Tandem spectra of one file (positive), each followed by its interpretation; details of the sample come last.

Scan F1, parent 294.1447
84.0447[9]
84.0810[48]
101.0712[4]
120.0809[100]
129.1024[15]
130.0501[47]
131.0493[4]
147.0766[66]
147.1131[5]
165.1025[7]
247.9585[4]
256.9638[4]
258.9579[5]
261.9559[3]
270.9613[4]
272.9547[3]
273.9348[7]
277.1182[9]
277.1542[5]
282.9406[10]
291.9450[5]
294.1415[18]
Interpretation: Formula C14H19N3O4, ion [M+H]+. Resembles Phe-Gln (NC(=O)CCC(NC(=O)C(N)Cc1ccccc1)C(=O)O) but not peak for peak; possibly an isomer. It comes off at 73 s.

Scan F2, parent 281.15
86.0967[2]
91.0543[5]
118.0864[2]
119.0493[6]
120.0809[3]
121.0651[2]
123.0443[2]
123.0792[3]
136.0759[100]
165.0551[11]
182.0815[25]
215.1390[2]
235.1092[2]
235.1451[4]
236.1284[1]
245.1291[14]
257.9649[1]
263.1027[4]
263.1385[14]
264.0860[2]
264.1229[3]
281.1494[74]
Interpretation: Level 3: C14H20N2O4 | [M+H]+ | Tyrosyl-Valine or isomer | OC(=O)C(NC(=O)C(N)Cc1ccc(O)cc1)C(C)C. It comes off at 120 s.

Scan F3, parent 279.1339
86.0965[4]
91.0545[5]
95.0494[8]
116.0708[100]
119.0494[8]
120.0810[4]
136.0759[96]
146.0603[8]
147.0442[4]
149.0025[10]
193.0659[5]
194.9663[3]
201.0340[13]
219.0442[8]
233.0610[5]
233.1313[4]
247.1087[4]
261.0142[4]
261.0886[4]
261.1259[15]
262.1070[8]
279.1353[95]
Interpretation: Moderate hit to tyrosyl-proline, NC(Cc1ccc(O)cc1)C(=O)N1CCCC1C(=O)O; C14H18N2O4 as [M+H]+. The formula is firmer than the structure. It comes off at 127 s.

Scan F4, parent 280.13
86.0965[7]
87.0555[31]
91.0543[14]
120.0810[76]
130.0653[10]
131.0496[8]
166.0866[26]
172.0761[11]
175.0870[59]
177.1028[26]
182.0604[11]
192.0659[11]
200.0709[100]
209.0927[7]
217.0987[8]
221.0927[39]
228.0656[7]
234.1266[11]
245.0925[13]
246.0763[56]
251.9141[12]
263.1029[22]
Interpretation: Neutral formula C13H17N3O4 ([M+H]+); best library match asparaginyl-phenylalanine, SMILES NC(=O)CC(N)C(=O)NC(Cc1ccccc1)C(=O)O. Class: Carboxylic acids and derivatives. It comes off at 143 s.

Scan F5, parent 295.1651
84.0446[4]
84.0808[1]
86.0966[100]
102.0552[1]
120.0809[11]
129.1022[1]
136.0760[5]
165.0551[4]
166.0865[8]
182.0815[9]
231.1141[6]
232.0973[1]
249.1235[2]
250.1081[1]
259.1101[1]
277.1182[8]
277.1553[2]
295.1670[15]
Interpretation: Tentative: Ile-Tyr (C15H22N2O4, [M+H]+), CCC(C)C(N)C(=O)NC(Cc1ccc(O)cc1)C(=O)O, or a close isomer. (Organic acids and derivatives / Carboxylic acids and derivatives). It comes off at 159 s.

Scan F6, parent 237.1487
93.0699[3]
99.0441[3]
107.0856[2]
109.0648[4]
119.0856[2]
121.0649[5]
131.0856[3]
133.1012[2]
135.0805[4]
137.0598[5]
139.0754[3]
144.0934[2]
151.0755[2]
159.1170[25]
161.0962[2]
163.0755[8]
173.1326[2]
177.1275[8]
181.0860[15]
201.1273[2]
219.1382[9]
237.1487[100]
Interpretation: No confident match or formula. It comes off at 395 s.

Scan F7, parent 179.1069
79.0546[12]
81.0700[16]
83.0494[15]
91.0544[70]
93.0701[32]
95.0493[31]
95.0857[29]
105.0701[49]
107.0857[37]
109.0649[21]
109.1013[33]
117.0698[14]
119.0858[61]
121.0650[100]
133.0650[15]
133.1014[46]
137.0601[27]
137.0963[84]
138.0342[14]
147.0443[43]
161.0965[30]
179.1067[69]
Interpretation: C11H14O2, [M+H]+: C=CCc1cc(OC)c(O)cc1C or an isomer (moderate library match). It comes off at 419 s.

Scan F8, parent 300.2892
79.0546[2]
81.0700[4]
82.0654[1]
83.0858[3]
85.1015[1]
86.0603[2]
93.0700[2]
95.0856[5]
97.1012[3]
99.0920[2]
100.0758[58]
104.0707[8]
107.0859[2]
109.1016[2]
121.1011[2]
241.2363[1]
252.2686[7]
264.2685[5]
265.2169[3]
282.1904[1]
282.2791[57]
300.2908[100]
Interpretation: Formula only (level 4): C18H37NO2, [M+H]+. It comes off at 594 s.

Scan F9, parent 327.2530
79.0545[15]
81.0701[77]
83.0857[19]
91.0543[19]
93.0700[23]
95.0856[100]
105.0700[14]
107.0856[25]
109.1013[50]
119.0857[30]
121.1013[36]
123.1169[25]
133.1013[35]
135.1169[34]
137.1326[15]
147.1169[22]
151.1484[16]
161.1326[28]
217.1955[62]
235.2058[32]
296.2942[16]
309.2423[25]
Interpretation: Level 3: C19H34O4 | [M+H]+ | Nephromopsic acid or isomer | C(CCCCCCC)CCCCCC1OC(=O)C(C)C1C(=O)O Ambiguous: Neodihydroprotolichesterinic acid fits too. It comes off at 613 s.

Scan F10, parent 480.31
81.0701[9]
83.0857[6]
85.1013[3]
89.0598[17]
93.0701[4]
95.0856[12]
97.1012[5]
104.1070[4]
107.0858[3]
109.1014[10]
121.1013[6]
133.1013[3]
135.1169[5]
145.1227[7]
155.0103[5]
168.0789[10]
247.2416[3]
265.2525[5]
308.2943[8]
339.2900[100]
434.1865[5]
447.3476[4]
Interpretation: Fragments are those of a lysophosphatidylethanolamine. Mass fits LPE 18:1, C23H46NO7P, as [M+H]+. It comes off at 619 s.

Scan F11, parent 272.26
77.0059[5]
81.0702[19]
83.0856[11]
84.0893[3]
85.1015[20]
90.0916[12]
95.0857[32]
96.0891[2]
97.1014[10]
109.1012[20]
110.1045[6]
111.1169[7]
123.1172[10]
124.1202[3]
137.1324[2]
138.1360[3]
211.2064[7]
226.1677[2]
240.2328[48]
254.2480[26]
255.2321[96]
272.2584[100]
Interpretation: C16H33NO2, [M+H]+: Myristoyl Ethanolamide or an isomer (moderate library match). O=C(CCCCCCCCCCCCC)NCCO Chain isomers are possible. (Organic nitrogen compounds / Organonitrogen compounds). It comes off at 629 s.

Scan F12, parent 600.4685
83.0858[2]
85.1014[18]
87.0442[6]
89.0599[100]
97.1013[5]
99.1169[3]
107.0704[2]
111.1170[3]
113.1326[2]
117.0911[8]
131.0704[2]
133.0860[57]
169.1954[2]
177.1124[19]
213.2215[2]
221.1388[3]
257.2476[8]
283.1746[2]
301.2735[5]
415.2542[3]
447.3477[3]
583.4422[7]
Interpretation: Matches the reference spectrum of Polidocanol. Formula C30H62O10, ion [M+NH4]+, structure CCCCCCCCCCCCOCCOCCOCCOCCOCCOCCOCCOCCOCCO. The spectrum does not place double bonds or branches. It comes off at 650 s.

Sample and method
Organism listed for the study: Pseudonitzschia
Instrument: Q-Exactive
Run details: extract: unfiltered; material: coastal seawater dissolved organic matter; setting: coastal seawater site
Dataset: Pseudonitzschia Metabolomes
Repository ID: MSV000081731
